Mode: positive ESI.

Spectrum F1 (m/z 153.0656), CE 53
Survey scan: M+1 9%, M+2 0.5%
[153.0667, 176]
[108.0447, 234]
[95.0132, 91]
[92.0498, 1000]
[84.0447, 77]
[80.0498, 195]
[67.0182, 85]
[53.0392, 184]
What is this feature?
[M+H]+ of C7H8N2O2; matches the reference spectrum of Cn1ccc(=O)c(C(=N)O)c1. (Organoheterocyclic compounds / Pyridines and derivatives). Elutes at 1.7 min.

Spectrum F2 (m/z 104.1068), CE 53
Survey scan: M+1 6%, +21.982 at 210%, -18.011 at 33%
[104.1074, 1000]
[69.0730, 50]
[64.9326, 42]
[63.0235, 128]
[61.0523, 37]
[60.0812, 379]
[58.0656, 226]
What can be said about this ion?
Ion formula C5H14NO+; adduct and structure open. Class: Organonitrogen compounds. Estimated probability 0.99. Elutes at 2.1 min.

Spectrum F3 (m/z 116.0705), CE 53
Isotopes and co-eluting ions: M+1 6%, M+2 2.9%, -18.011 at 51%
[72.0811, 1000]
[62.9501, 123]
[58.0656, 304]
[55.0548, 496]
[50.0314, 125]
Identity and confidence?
Ion formula C5H10NO2+; adduct and structure open. Estimated probability 0.98. Elutes at 0.0 min.
Chance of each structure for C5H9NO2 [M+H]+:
- 4,4-dimethyl-1,3-oxazolidin-2-one, CC1(C)COC(=O)N1, p=25%
- butan-2-ylidenecarbamic acid, CCC(C)=NC(=O)O, p=3%
- not listed, p=72%

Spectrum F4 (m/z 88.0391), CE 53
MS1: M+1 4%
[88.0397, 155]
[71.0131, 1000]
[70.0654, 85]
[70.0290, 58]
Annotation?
Ion formula C3H6NO2+; adduct and structure open. Estimated probability 1.00. Elutes at 1.2 min.

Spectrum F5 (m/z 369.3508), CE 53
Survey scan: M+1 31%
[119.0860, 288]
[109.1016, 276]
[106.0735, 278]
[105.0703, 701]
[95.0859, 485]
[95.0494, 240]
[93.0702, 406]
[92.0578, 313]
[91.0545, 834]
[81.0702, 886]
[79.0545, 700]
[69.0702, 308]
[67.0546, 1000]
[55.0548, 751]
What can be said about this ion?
Ion formula C27H45+; adduct and structure open. Estimated probability 0.98. Elutes at 0.9 min.

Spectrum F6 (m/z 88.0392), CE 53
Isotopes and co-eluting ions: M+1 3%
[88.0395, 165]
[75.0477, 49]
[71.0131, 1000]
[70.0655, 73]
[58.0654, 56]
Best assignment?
Ion formula C3H6NO2+; adduct and structure open. Estimated probability 1.00. Elutes at 0.8 min.

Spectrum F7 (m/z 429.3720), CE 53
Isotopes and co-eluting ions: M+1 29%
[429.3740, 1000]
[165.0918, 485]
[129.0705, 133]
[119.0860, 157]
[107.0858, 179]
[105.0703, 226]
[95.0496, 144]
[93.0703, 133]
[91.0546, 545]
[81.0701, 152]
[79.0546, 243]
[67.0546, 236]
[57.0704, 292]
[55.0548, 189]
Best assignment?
Ion formula C29H49O2+; adduct and structure open. Estimated probability 0.97. Elutes at 0.8 min.

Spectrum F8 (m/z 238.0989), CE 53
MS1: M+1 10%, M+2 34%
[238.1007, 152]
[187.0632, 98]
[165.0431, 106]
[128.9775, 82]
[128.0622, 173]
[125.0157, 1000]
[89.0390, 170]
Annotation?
Ion formula C13H17ClNO+; adduct and structure open. Class: Benzene and substituted derivatives. Estimated probability 0.99. Elutes at 0.9 min.

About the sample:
Organism: Rattus norvegicus
Acquired on: Thermo Q Exactive Orbitrap
Sample metadata: material: serum; health: control (group housed); treatment: vehicle (saline); time: 3 weeks treatment; group: Control; chromatography: HILIC; SeQuant ZIC-HILIC (150 x 2.1mm,5um)
Dataset: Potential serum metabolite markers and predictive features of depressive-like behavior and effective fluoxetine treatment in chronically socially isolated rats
